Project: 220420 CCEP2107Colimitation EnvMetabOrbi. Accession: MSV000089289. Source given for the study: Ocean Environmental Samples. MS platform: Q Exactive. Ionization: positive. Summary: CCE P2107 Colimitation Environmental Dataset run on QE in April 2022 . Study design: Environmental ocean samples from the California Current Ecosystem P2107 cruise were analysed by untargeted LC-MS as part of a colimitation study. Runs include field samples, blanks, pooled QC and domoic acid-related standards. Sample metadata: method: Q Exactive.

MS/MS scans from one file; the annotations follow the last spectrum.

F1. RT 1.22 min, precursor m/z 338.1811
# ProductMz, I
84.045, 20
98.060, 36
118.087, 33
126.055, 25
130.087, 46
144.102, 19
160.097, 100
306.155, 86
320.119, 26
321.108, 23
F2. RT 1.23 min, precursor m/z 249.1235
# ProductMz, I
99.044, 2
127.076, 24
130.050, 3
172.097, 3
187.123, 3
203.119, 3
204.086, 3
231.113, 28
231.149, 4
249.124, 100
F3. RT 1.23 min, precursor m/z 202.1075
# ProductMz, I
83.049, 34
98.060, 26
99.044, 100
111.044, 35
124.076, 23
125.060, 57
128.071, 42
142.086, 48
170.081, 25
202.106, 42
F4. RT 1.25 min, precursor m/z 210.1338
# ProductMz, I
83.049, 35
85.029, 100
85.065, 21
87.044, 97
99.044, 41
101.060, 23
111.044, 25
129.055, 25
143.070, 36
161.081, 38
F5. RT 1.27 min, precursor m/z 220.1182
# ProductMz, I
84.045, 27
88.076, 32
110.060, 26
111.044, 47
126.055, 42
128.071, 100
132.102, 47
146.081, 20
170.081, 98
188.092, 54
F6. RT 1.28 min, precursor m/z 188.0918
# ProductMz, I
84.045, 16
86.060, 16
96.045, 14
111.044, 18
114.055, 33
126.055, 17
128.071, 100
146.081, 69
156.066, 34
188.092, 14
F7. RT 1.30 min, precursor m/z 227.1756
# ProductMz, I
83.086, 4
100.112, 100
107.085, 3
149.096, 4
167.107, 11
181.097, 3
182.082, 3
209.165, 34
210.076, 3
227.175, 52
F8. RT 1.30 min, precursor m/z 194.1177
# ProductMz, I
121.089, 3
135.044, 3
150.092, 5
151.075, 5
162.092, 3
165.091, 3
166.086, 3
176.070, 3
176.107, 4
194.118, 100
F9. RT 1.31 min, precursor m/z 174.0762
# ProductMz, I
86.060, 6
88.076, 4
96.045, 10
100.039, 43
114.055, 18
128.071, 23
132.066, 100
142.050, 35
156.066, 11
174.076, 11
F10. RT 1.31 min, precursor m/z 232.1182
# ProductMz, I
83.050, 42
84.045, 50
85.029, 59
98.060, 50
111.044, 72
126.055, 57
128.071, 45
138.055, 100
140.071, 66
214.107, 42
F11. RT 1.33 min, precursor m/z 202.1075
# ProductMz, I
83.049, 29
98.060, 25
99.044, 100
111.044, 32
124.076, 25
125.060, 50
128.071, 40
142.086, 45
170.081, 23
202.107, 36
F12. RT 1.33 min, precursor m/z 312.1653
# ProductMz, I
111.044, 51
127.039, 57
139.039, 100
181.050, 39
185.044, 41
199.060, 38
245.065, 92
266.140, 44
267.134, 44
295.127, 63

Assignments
F1 (338.1811): C14H28NO8+; most likely C14H27NO8 as [M+H]+. No structure assigned. (p = 0.96)
F2 (249.1235): Ion formula C13H17N2O3+; adduct and structure open. (p = 0.99)
F3 (202.1075): Ion formula C9H16NO4+; adduct and structure open.
F4 (210.1338): Ion formula C8H20NO5+; adduct and structure open. Likely class: Organooxygen compounds.
F5 (220.1182): Fragments: 188.092 C8H14NO4+, 170.081 C8H12NO3+, 132.102 C6H14NO2+, 128.071 C6H10NO2+, 126.055 C6H8NO2+, 111.044 C6H7O2+. C9H18NO5+; most likely C9H17NO5 as [M+H]+. No structure assigned. (p = 0.97)
F6 (188.0918): Ion formula C8H14NO4+; adduct and structure open. Possibly formed in the source.
F7 (227.1756): Ion formula C12H23N2O2+; adduct and structure open.
F8 (194.1177): Ion formula C11H16NO2+; adduct and structure open. (p = 0.99)
F9 (174.0762): Assigned ions: 142.050 C6H8NO3+, 132.066 C5H10NO3+, 128.071 C6H10NO2+, 100.039 C4H6NO2+. C7H12NO4+; most likely C7H11NO4 as [M+H]+. No structure assigned. (p = 0.91)
F10 (232.1182): Ion formula C10H18NO5+; adduct and structure open.
F11 (202.1075): Ion formula C9H16NO4+; adduct and structure open.
F12 (312.1653): Ion formula C12H26NO8+; adduct and structure open. Another ion of the same compound would help confirm this.
